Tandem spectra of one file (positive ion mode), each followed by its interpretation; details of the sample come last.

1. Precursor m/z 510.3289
strong (>30%): 213.1231 [C10H17N2O3+]
medium (5-30%): 284.1603 [C13H22N3O4+] 70.0675 227.1749 [C12H23N2O2+] 169.0973 [C8H13N2O2+] 199.1830 116.0697 141.1023 [C7H13N2O+] 298.2115 [C15H28N3O3+] 86.0976 [C5H12N+]
ID: Likely formula C25H43N5O6 ([M+H]+, ion C25H44N5O6+). Likely class: Polypeptides. (p = 0.99). RT 9.9 min.

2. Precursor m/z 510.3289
strong (>30%): 213.1229 [C10H17N2O3+]
medium (5-30%): 284.1600 [C13H22N3O4+] 510.3261 [C25H44N5O6+ (precursor)] 70.0671 227.1786 [C17H23+] 199.1749 169.0972 [C8H13N2O2+] 86.0980 116.0702 [C5H10NO2+] 141.1015
ID: Likely formula C25H43N5O6 ([M+H]+, ion C25H44N5O6+). Likely class: Polypeptides. (p = 1.00). RT 9.9 min.

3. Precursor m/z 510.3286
strong (>30%): 213.1240 [C10H17N2O3+]
medium (5-30%): 284.1645 199.1820 [C11H23N2O+] 86.0970 [C5H12N+] 70.0667 510.3279 [C25H44N5O6+ (precursor)] 298.2137 [C15H28N3O3+] 169.0974 [C8H13N2O2+] 116.0705 [C5H10NO2+] 227.1781
ID: Likely formula C25H43N5O6 ([M+H]+, ion C25H44N5O6+). Likely class: Polypeptides. (p = 0.99). RT 9.9 min.

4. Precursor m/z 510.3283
strong (>30%): 213.1228 [C10H17N2O3+]
medium (5-30%): 70.0665 199.1781 284.1528 169.0979 [C8H13N2O2+] 86.0977 [C5H12N+] 284.1738
ID: Likely formula C25H43N5O6 ([M+H]+, ion C25H44N5O6+). Likely class: Polypeptides. (p = 0.96). RT 9.9 min.

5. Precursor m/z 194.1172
strong (>30%): 107.0492 [C7H7O+ (C4H9NO lost)] 135.0443 [C8H7O2+ (C3H9N lost)] 77.0383 [C6H5+] 194.1190 [C11H16NO2+ (precursor)] 105.0717
medium (5-30%): 79.0548 [C6H7+] 58.0679 103.0555 [C8H7+ (C3H9NO2 lost)] 50.0218 51.0284
ID: The ion is C11H16NO2+. (p = 1.00). RT 10.0 min.

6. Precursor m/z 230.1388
strong (>30%): 113.0604 [C6H9O2+] 85.0651 [C5H9O+]
medium (5-30%): 95.0501 [C6H7O+] 67.0552 [C5H7+] 65.0380 [C5H5+] 55.0571 72.0841 105.0690 [C8H9+] 193.0881 69.0733
ID: The ion is C11H20NO4+. (p = 1.00). RT 10.0 min.

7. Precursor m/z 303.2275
strong (>30%): 86.0975 [C5H12N+] 190.1447 [C9H20NO3+]
medium (5-30%): 143.1154 199.1774 69.0695 [C5H9+] 132.0786 199.1864 172.1186 172.1371
weak (<5%): 84.9604
ID: Likely formula C15H30N2O4 ([M+H]+, ion C15H31N2O4+). Likely class: Carboxylic acids and derivatives. (p = 0.96). RT 10.1 min.
Possible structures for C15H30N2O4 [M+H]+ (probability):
  CCC(C)C(N)C(=O)NC(C(=O)OCCCO)C(C)CC (in silico) 0.10
  not listed 0.90

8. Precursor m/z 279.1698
strong (>30%): 120.0810 [C8H10N+] 149.0236 [C8H5O3+]
medium (5-30%): 103.0554 [C8H7+] 77.0404 201.0451 121.0284 [C7H5O2+]
weak (<5%): 93.0699 [C7H9+] 86.0964 65.0413 132.1028
ID: Likely formula C15H22N2O3 ([M+H]+, ion C15H23N2O3+). Likely class: Carboxylic acids and derivatives. (p = 0.99). RT 10.2 min.
Possible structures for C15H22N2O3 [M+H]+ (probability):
  H-Leu-Phe-OH, CC(C)CC(N)C(=O)NC(Cc1ccccc1)C(=O)O 0.05
  H-Phe-Leu-OH, CC(C)CC(NC(=O)C(N)Cc1ccccc1)C(=O)O 0.05
  not listed 0.90

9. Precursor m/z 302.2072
strong (>30%): 143.1171 [C7H15N2O+] 86.0959 [C5H12N+]
medium (5-30%): 171.1135 [C8H15N2O2+] 69.0706 [C5H9+] 75.0559 [C2H7N2O+] 284.1034
weak (<5%): 132.1060 77.0361
ID: Likely formula C14H27N3O4 ([M+H]+, ion C14H28N3O4+). (p = 0.98). RT 10.3 min.
Possible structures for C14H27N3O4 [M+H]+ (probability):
  Gly-Ile-Ile, CCC(C)C(NC(=O)C(NC(=O)CN)C(C)CC)C(=O)O 0.17
  Gly-Leu-Ile, CCC(C)C(NC(=O)C(CC(C)C)NC(=O)CN)C(=O)O 0.05
  Gly-Ile-Leu, CCC(C)C(NC(=O)CN)C(=O)NC(CC(C)C)C(=O)O 0.04
  not listed 0.74

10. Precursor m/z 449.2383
strong (>30%): 86.0972 [C5H12N+] 221.0919 [C11H13N2O3+] 136.0765 [C8H10NO+] 116.0684 334.1762 [C17H24N3O4+]
medium (5-30%): 148.0780 193.0988 [C10H13N2O2+] 70.0687 229.1489 69.0755
ID: Likely formula C22H32N4O6 ([M+H]+, ion C22H33N4O6+). (p = 0.93). RT 10.3 min.

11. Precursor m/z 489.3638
strong (>30%): 245.1859 [C12H25N2O3+] 146.1177 [C7H16NO2+]
medium (5-30%): 72.0827 171.1486 [C9H19N2O+] 199.1417
ID: The ion is C24H49N4O6+. (p = 0.99). RT 10.3 min.

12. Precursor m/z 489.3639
strong (>30%): 245.1857 [C12H25N2O3+] 146.1177 [C7H16NO2+]
medium (5-30%): 72.0831 171.1479 199.1432 [C10H19N2O2+]
weak (<5%): 55.0576
ID: The ion is C24H49N4O6+. (p = 0.99). RT 10.3 min.

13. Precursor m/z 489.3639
strong (>30%): 245.1866 [C12H25N2O3+] 146.1183 [C7H16NO2+]
medium (5-30%): 72.0830 171.1488 [C9H19N2O+] 199.1466
ID: The ion is C24H49N4O6+. Likely class: Carboxylic acids and derivatives. (p = 0.99). RT 10.4 min.

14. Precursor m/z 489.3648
strong (>30%): 245.1868 [C12H25N2O3+] 146.1181 [C7H16NO2+]
medium (5-30%): 72.0827 199.1441 [C10H19N2O2+] 171.1485 [C9H19N2O+]
ID: The ion is C24H49N4O6+. Likely class: Carboxylic acids and derivatives. (p = 0.99). RT 10.4 min.

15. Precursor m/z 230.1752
strong (>30%): 156.1376 [C9H18NO+ (C3H6O2 lost)]
medium (5-30%): 70.0652 [C4H8N+] 138.1325 100.0695 98.0605 [C5H8NO+] 56.9662
weak (<5%): 144.0868 230.1739 [C12H24NO3+ (precursor)] 55.0583
ID: Likely formula C12H23NO3 ([M+H]+, ion C12H24NO3+). (p = 0.90). RT 10.5 min.
Possible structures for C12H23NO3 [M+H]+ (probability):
  methyl 9-acetamidononanoate, COC(=O)CCCCCCCCNC(C)=O 0.11
  not listed 0.89

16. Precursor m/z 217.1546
strong (>30%): 86.0977 [C5H12N+] 143.1175 [C7H15N2O+ (C3H6O2 lost)]
medium (5-30%): 160.1364 55.0585
weak (<5%): 69.0735 111.0452 [C6H7O2+]
ID: Likely formula C10H20N2O3 ([M+H]+, ion C10H21N2O3+). Likely class: Carboxylic acids and derivatives. (p = 1.00). RT 10.6 min.

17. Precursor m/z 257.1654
strong (>30%): 257.1658 [C16H21N2O+ (precursor)] 242.1414 [C15H18N2O+•]
medium (5-30%): 241.1332 [C15H17N2O+ (CH4 lost)] 213.1005 72.0835 185.0712 [C11H9N2O+ (C5H12 lost)]
weak (<5%): 225.1393 [C15H17N2+ (CH4O lost)] 227.1211 115.0538 [C9H7+] 199.0839
ID: Likely formula C16H20N2O ([M+H]+, ion C16H21N2O+). (p = 0.95). RT 10.6 min.

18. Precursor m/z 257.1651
strong (>30%): 257.1640 [C16H21N2O+ (precursor)]
medium (5-30%): 242.1401 [C15H18N2O+•] 241.1353 [C15H17N2O+ (CH4 lost)] 72.0818 [C4H10N+] 213.1007 227.1186 [C14H15N2O+ (C2H6 lost)] 225.1380 [C15H17N2+ (CH4O lost)]
weak (<5%): 185.0722 [C11H9N2O+ (C5H12 lost)] 171.0914 [C11H11N2+ (C5H10O lost)] 199.0851
ID: Likely formula C16H20N2O ([M+H]+, ion C16H21N2O+). (p = 0.94). RT 10.6 min.

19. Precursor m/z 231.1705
strong (>30%): 86.0977 [C5H12N+] 160.1332 [C8H18NO2+ (C3H5NO lost)]
medium (5-30%): 99.0436 [C5H7O2+] 100.0497 157.1363 71.0481 72.9444
weak (<5%): 87.1011 115.0535 71.0527
ID: Likely formula C11H22N2O3 ([M+H]+, ion C11H23N2O3+). Likely class: Carboxylic acids and derivatives. (p = 0.94). RT 10.8 min.
Possible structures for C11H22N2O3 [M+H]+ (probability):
  CCOC(=O)C(CC(C)C)NC(=O)C(C)N 0.30
  ethyl 2-[[(2S)-2-aminopropanoyl]amino]-3-methylpentanoate, CCOC(=O)C(NC(=O)C(C)N)C(C)CC 0.15
  not listed 0.55

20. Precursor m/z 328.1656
strong (>30%): 158.0963 [C11H12N+] 125.0717 [C6H9N2O+] 171.0768 [C7H11N2O3+] 168.0810 [C12H10N+] 143.0725 [C10H9N+•]
medium (5-30%): 185.1090 70.0673 328.1685 [C18H22N3O3+ (precursor)] 311.1363 167.0738 [C12H9N+•]
ID: Likely formula C18H21N3O3 ([M+H]+, ion C18H22N3O3+). Likely class: Harmala alkaloids. (p = 0.98). RT 10.8 min.
Possible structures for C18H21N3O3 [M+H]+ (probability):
  CC1NC(C(=O)N2CCCC2C(=O)O)Cc2c1[nH]c1ccccc21 (in silico) 0.17
  not listed 0.83

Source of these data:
Source given for the study: vinegar
Mass spectrometer: Agilent 5977B,  TripleTOF5600
Material: commercial vinegar
Project: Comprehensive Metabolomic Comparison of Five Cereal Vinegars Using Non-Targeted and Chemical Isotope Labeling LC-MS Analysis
Keywords: GC-MS, LC-MS
